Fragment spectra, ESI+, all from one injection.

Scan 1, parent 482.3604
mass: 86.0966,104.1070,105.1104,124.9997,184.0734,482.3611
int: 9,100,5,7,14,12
annotation: C5H12N+,C5H14NO+,-,C2H6O4P+,C5H15NO4P+,C24H53NO6P+ (precursor)
Annotation: [M+H]+ of LPC O-16:0, C24H52NO6P; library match, given at the level the spectrum supports. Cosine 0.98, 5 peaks. RT = 312 s

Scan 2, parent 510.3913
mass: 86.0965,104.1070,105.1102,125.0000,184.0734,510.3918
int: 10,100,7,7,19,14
annotation: C5H12N+,C5H14NO+,-,C2H6O4P+,C5H15NO4P+,C26H57NO6P+ (precursor)
Annotation: [M+H]+ of LPC O-18:0, C26H56NO6P; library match, given at the level the spectrum supports. The spectrum gives chain length, not branching or attachment site. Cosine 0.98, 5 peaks. RT = 309 s

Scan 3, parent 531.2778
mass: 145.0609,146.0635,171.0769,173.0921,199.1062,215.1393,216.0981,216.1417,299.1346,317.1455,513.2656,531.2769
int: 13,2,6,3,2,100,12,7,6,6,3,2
annotation: C5H9N2O3+,-,C7H11N2O3+,-,-,C10H19N2O3+,C8H14N3O4+,-,-,C12H21N4O6+,-,C22H39N6O9+ (precursor)
Annotation: C22H39N6O9+; most likely C22H38N6O9 as [M+H]+. No structure assigned. Confidence 0.96. RT = 326 s

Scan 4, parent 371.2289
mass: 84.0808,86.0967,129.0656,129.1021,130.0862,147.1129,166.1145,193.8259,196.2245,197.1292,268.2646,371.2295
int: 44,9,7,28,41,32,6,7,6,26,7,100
annotation: C5H10N+,C5H12N+,C5H9N2O2+,C6H13N2O+,C6H12NO2+,C6H15N2O2+,-,-,-,C10H17N2O2+,-,C17H31N4O5+ (precursor)
Annotation: Ion formula C17H31N4O5+; adduct and structure open. Confidence 1.00. RT = 335 s.
Ranked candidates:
0.22 Pyroglutamylisoleucyllysine, CCC(C)C(NC(=O)C1CCC(=O)N1)C(=O)NC(CCCCN)C(=O)O as [M+H]+
0.07 PyroGlu-Leu-Lys, CC(C)CC(NC(=O)C1CCC(=O)N1)C(=O)NC(CCCCN)C(=O)O as [M+H]+
0.04 glutamylisoleucyllysine, CCC(C)C(NC(=O)C(N)CCC(=O)O)C(=O)NC(CCCCN)C(=O)O as [M+H-H2O]+
0.04 glutamylleucyllysine, CC(C)CC(NC(=O)C(N)CCC(=O)O)C(=O)NC(CCCCN)C(=O)O as [M+H-H2O]+
0.63 other

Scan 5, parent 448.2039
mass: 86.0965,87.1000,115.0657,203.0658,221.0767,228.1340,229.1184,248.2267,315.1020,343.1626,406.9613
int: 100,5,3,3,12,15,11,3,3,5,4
annotation: C5H12N+,-,-,-,C7H13N2O6+,C10H18N3O3+,C10H17N2O4+,-,-,-,-
Annotation: C17H30N5O9+; most likely C17H29N5O9 as [M+H]+. No structure assigned. Likely class: Polypeptides. Confidence 0.99. RT = 337 s.
Ranked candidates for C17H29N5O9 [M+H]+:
0.05 CC(C)CC(N)C(=O)NC(CC(N)=O)C(=O)NC(CC(=O)O)C(=O)NC(CO)C(=O)O (in silico)
0.05 CC(C)CC(NC(=O)CNC(=O)CN)C(=O)NC(CC(=O)O)C(=O)NC(CO)C(=O)O (in silico)
0.90 other

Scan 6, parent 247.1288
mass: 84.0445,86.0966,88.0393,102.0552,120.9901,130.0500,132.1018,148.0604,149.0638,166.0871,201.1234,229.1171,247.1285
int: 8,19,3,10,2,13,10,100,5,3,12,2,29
annotation: C4H6NO+,C5H12N+,-,C4H8NO2+,-,C5H8NO3+,C6H14NO2+,C5H10NO4+,-,-,C9H17N2O3+,-,C10H19N2O5+ (precursor)
Annotation: C10H19N2O5+; most likely C10H18N2O5 as [M+H]+. No structure assigned. Confidence 0.99. RT = 318 s

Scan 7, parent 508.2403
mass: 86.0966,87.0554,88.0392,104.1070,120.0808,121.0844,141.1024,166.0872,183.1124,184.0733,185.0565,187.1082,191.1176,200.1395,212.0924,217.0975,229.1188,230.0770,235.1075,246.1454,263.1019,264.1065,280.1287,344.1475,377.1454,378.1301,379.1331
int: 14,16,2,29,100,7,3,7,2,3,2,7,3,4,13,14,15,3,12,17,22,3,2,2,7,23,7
annotation: C5H12N+,C3H7N2O+,-,C5H14NO+,C8H10N+,-,-,C9H12NO2+,-,-,-,C8H15N2O3+,-,-,-,C12H13N2O2+,C10H17N2O4+,-,C12H15N2O3+,C10H20N3O4+,C13H15N2O4+,-,-,-,C17H21N4O6+,C17H20N3O7+,-
Annotation: C23H34N5O8+; most likely C23H33N5O8 as [M+H]+. No structure assigned. Confidence 0.98. RT = 312 s.
Ranked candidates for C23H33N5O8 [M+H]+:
0.06 CC(C)CC(NC(=O)C(CC(N)=O)NC(=O)C(CC(=O)O)NC(=O)C(N)Cc1ccccc1)C(=O)O (in silico)
0.06 CCC(C)C(NC(=O)C(CC(N)=O)NC(=O)C(CC(=O)O)NC(=O)C(N)Cc1ccccc1)C(=O)O (in silico)
0.88 other

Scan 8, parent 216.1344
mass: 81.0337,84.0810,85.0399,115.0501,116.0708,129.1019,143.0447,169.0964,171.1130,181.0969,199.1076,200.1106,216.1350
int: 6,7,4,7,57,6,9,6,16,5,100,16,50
annotation: C5H5O+,C5H10N+,C3H5N2O+,C4H7N2O2+,C5H10NO2+,C6H13N2O+,C5H7N2O3+,C8H13N2O2+,C8H15N2O2+,C9H13N2O2+,C9H15N2O3+,-,C9H18N3O3+ (precursor)
Annotation: C9H18N3O3+; most likely C9H17N3O3 as [M+H]+. No structure assigned. Confidence 0.85. RT = 320 s.
Ranked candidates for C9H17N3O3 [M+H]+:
0.13 1-[(2S)-2,4-diaminobutanoyl]pyrrolidine-2-carboxylic acid, NCCC(N)C(=O)N1CCCC1C(=O)O (in silico)
0.87 other

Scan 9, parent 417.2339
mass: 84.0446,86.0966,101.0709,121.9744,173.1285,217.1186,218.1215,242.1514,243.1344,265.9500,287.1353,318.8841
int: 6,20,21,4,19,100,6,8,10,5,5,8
annotation: C4H6NO+,C5H12N+,C4H9N2O+,-,C8H17N2O2+,C9H17N2O4+,-,-,C11H19N2O4+,-,C11H19N4O5+,-
Annotation: C18H33N4O7+; most likely C18H32N4O7 as [M+H]+. No structure assigned. Confidence 0.95. RT = 317 s

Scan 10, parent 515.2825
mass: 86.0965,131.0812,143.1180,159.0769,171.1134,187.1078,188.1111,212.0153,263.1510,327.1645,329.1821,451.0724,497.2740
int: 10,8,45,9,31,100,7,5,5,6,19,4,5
annotation: C5H12N+,C5H11N2O2+,C7H15N2O+,C6H11N2O3+,C8H15N2O2+,C8H15N2O3+,-,C3H6N3O8+,C13H19N4O2+,-,C14H25N4O5+,-,-
Annotation: C22H39N6O8+; most likely C22H38N6O8 as [M+H]+. No structure assigned. Likely class: Polypeptides. Confidence 0.93. RT = 323 s

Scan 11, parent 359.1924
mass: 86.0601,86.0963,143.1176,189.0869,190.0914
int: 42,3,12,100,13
annotation: C4H8NO+,-,C7H15N2O+,C7H13N2O4+,-
Annotation: C15H27N4O6+; most likely C15H26N4O6 as [M+H]+. No structure assigned. Confidence 0.99. RT = 336 s.
Ranked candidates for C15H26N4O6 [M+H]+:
0.10 CC(C)CC(NC(=O)CN)C(=O)N1CC(O)CC1C(=O)NCC(=O)O (in silico)
0.04 CCC(C)C(NC(=O)CN)C(=O)N1CC(O)CC1C(=O)NCC(=O)O (in silico)
0.86 other

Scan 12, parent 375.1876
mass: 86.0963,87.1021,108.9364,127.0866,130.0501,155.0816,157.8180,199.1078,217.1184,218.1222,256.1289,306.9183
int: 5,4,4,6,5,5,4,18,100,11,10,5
annotation: C5H12N+,-,-,C6H11N2O+,C5H8NO3+,C7H11N2O2+,-,C9H15N2O3+,C9H17N2O4+,-,C11H18N3O4+,-
Annotation: C15H27N4O7+; most likely C15H26N4O7 as [M+H]+. No structure assigned. Confidence 0.90. RT = 338 s.
Ranked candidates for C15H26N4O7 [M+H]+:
0.07 CC(O)C(NC(=O)C1CCCN1C(=O)C(NC(=O)CN)C(C)O)C(=O)O (in silico)
0.04 CC(O)C(N)C(=O)NCC(=O)N1CCCC1C(=O)NC(C(=O)O)C(C)O (in silico)
0.89 other

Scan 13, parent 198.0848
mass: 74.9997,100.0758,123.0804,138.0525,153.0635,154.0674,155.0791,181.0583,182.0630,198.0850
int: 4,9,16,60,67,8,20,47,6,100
annotation: -,C5H10NO+,-,C5H9NNaO2+,C5H10N2NaO2+,-,C5H12N2NaO2+,C6H10N2NaO3+,-,C6H13N3NaO3+ (precursor)
Annotation: [M+Na]+ of Citrulline (C6H13N3O3); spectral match. NC(=O)NCCCC(N)C(=O)O. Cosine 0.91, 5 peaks. RT = 333 s

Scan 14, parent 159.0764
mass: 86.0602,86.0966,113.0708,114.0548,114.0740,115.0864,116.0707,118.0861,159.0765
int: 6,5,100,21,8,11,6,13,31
annotation: C4H8NO+,-,C5H9N2O+,C5H8NO2+,-,C5H11N2O+,C5H10NO2+,-,C6H11N2O3+ (precursor)
Annotation: Ion formula C6H11N2O3+; adduct and structure open. Likely class: Carboxylic acids and derivatives. Confidence 1.00. RT = 331 s

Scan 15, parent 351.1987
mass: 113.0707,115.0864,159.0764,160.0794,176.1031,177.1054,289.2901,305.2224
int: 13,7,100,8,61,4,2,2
annotation: C5H9N2O+,C5H11N2O+,C6H11N2O3+,-,C6H14N3O3+,-,-,-
Annotation: Ion formula C12H27N6O6+; adduct and structure open. Likely class: Carboxylic acids and derivatives. Confidence 1.00. RT = 334 s

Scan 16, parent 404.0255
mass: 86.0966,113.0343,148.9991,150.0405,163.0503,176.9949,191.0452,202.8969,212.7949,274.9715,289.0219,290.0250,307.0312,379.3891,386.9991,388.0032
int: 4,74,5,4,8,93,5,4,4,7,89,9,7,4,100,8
annotation: C5H12N+,C4H5N2O2+,-,C4H8NO5+,C8H7N2O2+,C5H6O5P+,C9H7N2O3+,-,-,C5H9O9P2+,-,-,-,-,C9H13N2O11P2+,-
Annotation: C9H16N3O11P2+; most likely C9H12N2O11P2 as [M+NH4]+. No structure assigned. Confidence 0.99. RT = 330 s.
Ranked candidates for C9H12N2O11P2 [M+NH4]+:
0.33 O=c1ccn(C2OC(COP(=O)(O)O)C3OP(=O)(O)OC32)c(=O)[nH]1
0.06 O=c1ccn(C2OC(COP(=O)(O)OP(=O)(O)O)=CC2O)c(=O)[nH]1
0.61 other

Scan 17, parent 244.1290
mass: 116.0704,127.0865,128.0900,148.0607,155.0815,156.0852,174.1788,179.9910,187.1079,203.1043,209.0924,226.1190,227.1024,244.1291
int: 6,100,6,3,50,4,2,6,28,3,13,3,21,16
annotation: C5H10NO2+,C6H11N2O+,-,-,C7H11N2O2+,-,-,-,C8H15N2O3+,-,C10H13N2O3+,-,C10H15N2O4+,C10H18N3O4+ (precursor)
Annotation: C10H18N3O4+; most likely C10H17N3O4 as [M+H]+. No structure assigned. Confidence 0.91. RT = 343 s.
Ranked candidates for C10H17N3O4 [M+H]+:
0.41 Gly-Pro-Ala, CC(NC(=O)C1CCCN1C(=O)CN)C(=O)O
0.59 other

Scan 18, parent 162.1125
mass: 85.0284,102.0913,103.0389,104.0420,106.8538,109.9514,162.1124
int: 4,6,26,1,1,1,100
annotation: C4H5O2+,C5H12NO+,C4H7O3+,-,-,-,C7H16NO3+ (precursor)
Annotation: Ion formula C7H16NO3+; adduct and structure open. Confidence 1.00. RT = 362 s

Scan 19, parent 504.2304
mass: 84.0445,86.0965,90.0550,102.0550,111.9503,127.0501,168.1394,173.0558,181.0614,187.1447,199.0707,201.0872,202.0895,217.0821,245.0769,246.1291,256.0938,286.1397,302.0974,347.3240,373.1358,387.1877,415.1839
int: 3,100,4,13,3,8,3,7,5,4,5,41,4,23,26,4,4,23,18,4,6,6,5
annotation: -,C5H12N+,C3H8NO2+,C4H8NO2+,-,C5H7N2O2+,-,C6H9N2O4+,C8H9N2O3+,C9H19N2O2+,C8H11N2O4+,C8H13N2O4+,-,C8H13N2O5+,C9H13N2O6+,-,-,C12H20N3O5+,C11H16N3O7+,-,C14H21N4O8+,C16H27N4O7+,-
Annotation: C20H34N5O10+; most likely C20H33N5O10 as [M+H]+. No structure assigned. Confidence 0.99. RT = 329 s

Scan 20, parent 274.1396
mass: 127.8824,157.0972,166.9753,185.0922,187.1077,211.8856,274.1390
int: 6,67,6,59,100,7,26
annotation: -,C7H13N2O2+,-,C8H13N2O3+,C8H15N2O3+,-,C11H20N3O5+ (precursor)
Annotation: C11H20N3O5+; most likely C11H19N3O5 as [M+H]+. No structure assigned. Confidence 1.00. RT = 334 s.
Ranked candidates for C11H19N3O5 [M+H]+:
0.21 Ser-Pro-Ala, CC(NC(=O)C1CCCN1C(=O)C(N)CO)C(=O)O
0.79 other

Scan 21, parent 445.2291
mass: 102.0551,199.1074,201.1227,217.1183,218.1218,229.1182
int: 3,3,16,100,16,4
annotation: -,-,C9H17N2O3+,C9H17N2O4+,-,-
Annotation: C19H33N4O8+; most likely C19H32N4O8 as [M+H]+. No structure assigned. Likely class: Polypeptides. Confidence 0.99. RT = 342 s.
Ranked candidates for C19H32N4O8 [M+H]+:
0.07 CCC(C)C(NC(=O)C(N)CC(=O)O)C(=O)N1CCCC1C(=O)NC(C(=O)O)C(C)O (in silico)
0.05 CC(C)CC(NC(=O)C(N)CC(=O)O)C(=O)N1CCCC1C(=O)NC(C(=O)O)C(C)O (in silico)
0.03 CC(C)C(NC(=O)C(N)CCC(=O)O)C(=O)N1CCCC1C(=O)NC(C(=O)O)C(C)O (in silico)
0.85 other

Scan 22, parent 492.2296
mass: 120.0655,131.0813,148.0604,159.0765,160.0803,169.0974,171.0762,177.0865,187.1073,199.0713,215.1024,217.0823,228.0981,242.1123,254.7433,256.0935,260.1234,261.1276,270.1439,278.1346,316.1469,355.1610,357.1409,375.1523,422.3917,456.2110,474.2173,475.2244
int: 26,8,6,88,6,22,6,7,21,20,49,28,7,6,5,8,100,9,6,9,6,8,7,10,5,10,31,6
annotation: C4H10NO3+,C5H11N2O2+,C5H10NO4+,C6H11N2O3+,-,C8H13N2O2+,C7H11N2O3+,C6H13N2O4+,C8H15N2O3+,C8H11N2O4+,C9H15N2O4+,C8H13N2O5+,C9H14N3O4+,-,-,C10H14N3O5+,C10H18N3O5+,-,C12H20N3O4+,C10H20N3O6+,C8H22N5O8+,-,C14H21N4O7+,-,-,-,-,-
Annotation: C19H34N5O10+; most likely C19H33N5O10 as [M+H]+. No structure assigned. Confidence 0.99. RT = 348 s.
Ranked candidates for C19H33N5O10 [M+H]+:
0.18 CC(C)C(N)C(=O)NC(CC(=O)O)C(=O)NC(C(=O)NCC(=O)NC(C(=O)O)C(C)O)C(C)O (in silico)
0.82 other

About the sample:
Organism or sample type: Homo sapiens
MS platform: Q Exactive
Preparation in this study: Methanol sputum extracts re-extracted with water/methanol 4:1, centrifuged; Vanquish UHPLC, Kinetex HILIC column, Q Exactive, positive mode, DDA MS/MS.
Extract: methanol, then water/methanol 4:1
Clinical group: cystic fibrosis
Treatment: tobramycin
Method: HILIC positive DDA Q Exactive
Material: sputum
Dataset: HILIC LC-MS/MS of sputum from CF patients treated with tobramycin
